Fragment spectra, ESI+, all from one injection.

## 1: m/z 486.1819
69.0335(24) <C4H5O+>
85.0283(46) <C4H5O2+>
99.0439(22) <C5H7O2+>
102.0548(26)
102.0911(20)
103.0388(37) <C4H7O3+>
127.0387(100) <C6H7O3+>
145.0492(62) <C6H9O4+>
159.0648(31) <C7H11O4+>
169.0488(27) <C8H9O4+>
187.0595(80) <C8H11O5+>
229.0699(39) <C10H13O6+>
247.0805(23) <C10H15O7+>
289.0916(18) <C12H17O8+>
Result: The ion is C18H32NO14+. Estimated probability 0.98. Observed at 0.6 min.

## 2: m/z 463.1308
55.0788(11)
112.8956(83)
113.9899(10)
114.8925(29)
139.9144(10)
167.0547(14) <C6H12FO2S+>
223.0630(47)
225.0418(56)
227.0197(12)
285.0089(15)
297.0809(13) <C17H15NO2S+•>
299.0607(100) <C16H13NO3S+•>
318.8480(10)
355.0680(22) <C19H10F3N2O2+>
Result: The ion is C23H22F3N2O3S+. Estimated probability 0.92. Observed at 0.5 min.

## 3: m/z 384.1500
69.0335(18) <C4H5O+>
85.0283(55) <C4H5O2+>
99.0438(15) <C5H7O2+>
102.0549(22)
103.0389(42) <C4H7O3+>
127.0386(100) <C6H7O3+>
129.0542(12) <C6H9O3+>
145.0492(58) <C6H9O4+>
159.0646(22) <C7H11O4+>
169.0492(18) <C8H9O4+>
187.0596(53) <C8H11O5+>
205.0699(12) <C8H13O6+>
229.0698(18)
247.0807(11) <C10H15O7+>
Result: The ion is C14H26NO11+. Estimated probability 0.97. Observed at 0.6 min.

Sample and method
MS platform: Thermo Fusion
Material: metabolite standards
Run type: standard
Method: positive ion mode
Title: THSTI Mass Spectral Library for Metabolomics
